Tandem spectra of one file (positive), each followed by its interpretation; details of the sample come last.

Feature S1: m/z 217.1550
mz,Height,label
118.086,100,C5H12NO2+ loss of C5H9NO
217.155,94,C10H21N2O3+ (precursor)
171.149,52,C9H19N2O+ loss of CH2O2
84.081,17,C5H10N+
130.050,14,C5H8NO3+ loss of C5H13N
86.097,12,C5H12N+
129.102,11,C6H13N2O+ loss of C4H8O2
84.045,8,C4H6NO+
112.076,8,C6H10NO+
116.071,5,C5H10NO2+
199.144,5,C10H19N2O2+ loss of H2O
130.087,4,C6H12NO2+ loss of C4H9NO
129.066,4,
147.076,3,
147.113,2,
115.087,2,
87.100,2,
83.061,2,
157.097,2,
175.120,2,
88.076,2,
158.081,1,
88.040,1,
112.087,1,
154.122,1,
100.076,1,
204.134,1,
85.084,1,
135.092,1,
163.027,1,
84.960,1,
175.107,1,
145.018,1,
130.106,1,
-> Ion C10H21N2O3+, likely [M+H]+ of C10H20N2O3; structure open. Estimated probability 0.99. Retention time: 32 s.

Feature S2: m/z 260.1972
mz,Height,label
86.097,100,C5H12N+
147.113,48,C6H15N2O2+
129.102,40,C6H13N2O+
130.086,33,C6H12NO2+
84.081,30,C5H10N+
260.197,25,C12H26N3O3+ (precursor)
157.134,10,C8H17N2O+
147.076,9,C5H11N2O3+
171.113,7,C8H15N2O2+ loss of C4H11NO
242.186,5,C12H24N3O2+ loss of H2O
143.118,3,
84.045,3,
185.129,3,
101.107,3,
130.050,3,
243.170,2,
242.151,2,
197.128,2,
161.092,2,
90.055,2,
197.165,1,
144.065,1,
189.123,1,
200.092,1,
225.160,1,
83.060,1,
-> Ion C12H26N3O3+, likely [M+H]+ of C12H25N3O3; structure open. Class: Carboxylic acids and derivatives. Estimated probability 0.99. Retention time: 35 s.
Possible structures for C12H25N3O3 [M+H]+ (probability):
  leucyllysine, CC(C)CC(N)C(=O)NC(CCCCN)C(=O)O, p=0.13
  isoleucyl-lysine, CCC(C)C(N)C(=O)NC(CCCCN)C(=O)O, p=0.04
  other, p=0.83

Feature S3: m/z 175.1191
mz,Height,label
175.119,100,C6H15N4O2+ (precursor)
116.071,69,C5H10NO2+ loss of CH5N3
130.098,26,C5H12N3O+ loss of CH3NO
158.093,26,C6H12N3O2+ loss of NH3
112.087,9,C5H10N3+ loss of CH5NO2
129.102,9,
112.076,8,
118.086,5,C5H12NO2+ loss of CH3N3
157.108,5,C6H13N4O+ loss of H2O
84.081,4,C5H10N+ loss of CH5N3O2
115.087,3,C5H11N2O+ loss of CH4N2O
114.102,2,
84.960,2,
110.071,2,
86.097,2,
97.076,1,
144.966,1,
126.955,1,
113.071,1,
84.045,1,
85.085,1,
140.082,1,
98.060,1,
-> The ion is C6H15N4O2+. Class: Carboxylic acids and derivatives. Estimated probability 1.00. Retention time: 35 s.

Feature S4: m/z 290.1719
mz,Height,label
86.097,100,C5H12N+
159.077,42,C6H11N2O3+
143.118,28,C7H15N2O+
272.161,20,C12H22N3O4+ loss of H2O
120.066,17,C4H10NO3+
171.113,16,C8H15N2O2+
187.144,10,C9H19N2O2+
173.129,10,C8H17N2O2+
177.087,9,C6H13N2O4+
175.119,5,
145.097,4,
102.055,4,
129.102,3,
118.086,3,
84.081,3,
201.123,3,
173.093,3,
215.139,3,
177.124,2,
181.097,2,
75.056,2,
176.122,2,
84.045,2,
130.050,2,
189.124,2,
87.100,2,
101.071,2,
173.056,1,
127.050,1,
273.181,1,
226.119,1,
157.134,1,
88.040,1,
131.082,1,
145.061,1,
136.076,1,
-> Ion C12H24N3O5+, likely [M+H]+ of C12H23N3O5; structure open. Estimated probability 0.97. Retention time: 35 s.

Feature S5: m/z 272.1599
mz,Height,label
127.087,100,C6H11N2O+
155.082,62,C7H11N2O2+
173.092,52,C7H13N2O3+ loss of C5H9NO
215.139,25,C10H19N2O3+ loss of C2H3NO
272.160,20,C12H22N3O4+ (precursor)
201.096,4,
169.133,4,
255.134,4,
197.129,4,
116.071,3,
110.071,3,
86.097,3,
159.076,3,
84.081,3,
201.123,3,
226.155,3,
129.102,2,
197.092,2,
183.085,2,
128.071,2,
175.120,2,
84.045,2,
200.092,2,
118.086,2,
254.150,1,
227.102,1,
182.081,1,
141.102,1,
-> The ion is C12H22N3O4+. Class: Polypeptides. Estimated probability 1.00. Retention time: 36 s.

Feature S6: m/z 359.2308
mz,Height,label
147.077,100,C5H11N2O3+
86.097,95,C5H12N+
185.165,75,C10H21N2O+
147.113,61,C6H15N2O2+
130.050,51,C5H8NO3+
130.086,29,C6H12NO2+
129.102,27,C6H13N2O+
84.081,24,C5H10N+
213.160,21,C11H21N2O2+
175.119,19,C6H15N4O2+
359.236,16,
261.127,16,
246.182,14,C11H24N3O3+
84.045,12,C4H6NO+
171.149,12,C9H19N2O+
140.068,10,
244.166,10,C11H22N3O3+
173.092,9,C7H13N2O3+
260.160,9,C11H22N3O4+ loss of C5H9NO
199.144,8,C10H19N2O2+
157.133,7,C8H17N2O+
203.103,7,C8H15N2O4+
158.093,5,C6H12N3O2+
116.071,5,C5H10NO2+
101.071,4,C4H9N2O+
161.092,4,
185.129,3,
215.140,3,
246.144,3,
260.197,3,
228.171,2,
226.155,2,
101.107,2,
324.204,2,
159.113,2,
201.124,2,
-> Ion C16H31N4O5+, likely [M+H]+ of C16H30N4O5; structure open. Estimated probability 0.99. Retention time: 36 s.

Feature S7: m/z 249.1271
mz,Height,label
150.059,100,C5H12NO2S+ loss of C5H9NO
249.127,23,C10H21N2O3S+ (precursor)
133.032,20,C5H9O2S+
104.053,18,C4H10NS+
155.118,9,C8H15N2O+ loss of C2H6O2S
203.120,5,C9H19N2OS+ loss of CH2O2
201.123,4,C9H17N2O3+ loss of CH4S
86.097,3,
128.053,3,
130.050,3,
102.055,2,C4H8NO2+
84.081,2,
102.037,2,
84.045,2,
110.071,2,
120.081,2,
110.097,1,
156.077,1,
86.060,1,
116.071,1,
88.040,1,
231.079,1,
-> Level 3: related to the [M+H]+ ion of Met-C4:0, CCCC(=O)NC(CCSC)C(=O)O, with +CH3N (+29.0265 Da). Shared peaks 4, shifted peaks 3. That gives C10H20N2O3S ([M+H]+). Treat the relationship as a lead only. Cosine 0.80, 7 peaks. Retention time: 39 s.

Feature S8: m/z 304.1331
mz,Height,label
86.097,100,C5H12N+
173.092,53,C7H13N2O3+
127.087,40,C6H11N2O+
187.144,32,C9H19N2O2+
127.050,21,C5H7N2O2+
157.134,20,C8H17N2O+
132.102,20,C6H14NO2+
155.082,20,C7H11N2O2+
215.139,18,C10H19N2O3+ loss of C2H3NOS
191.103,18,C7H15N2O4+
201.123,17,C9H17N2O3+
104.053,14,C4H10NS+
304.131,13,C12H22N3O4S+ (precursor)
142.123,11,C8H16NO+
247.110,8,C10H19N2O3S+ loss of C2H3NO
173.056,8,C6H9N2O4+
145.061,7,C5H9N2O3+
101.071,6,C4H9N2O+
129.102,6,C6H13N2O+
185.129,6,C9H17N2O2+
143.118,5,C7H15N2O+
156.077,5,C6H10N3O2+
88.040,4,
286.176,4,
110.071,3,
157.080,3,
120.066,3,
84.045,3,
152.107,3,
175.120,3,
84.081,3,
201.106,3,
229.100,2,
208.883,2,
116.071,2,
183.113,2,
-> Ion C12H22N3O4S+, likely [M+H]+ of C12H21N3O4S; structure open. Estimated probability 0.92. Retention time: 44 s.

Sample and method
Organism: Bacillus subtilis
Mass spectrometer: Q Exactive
Project: Bacillus-Fungus interaction IV
Repository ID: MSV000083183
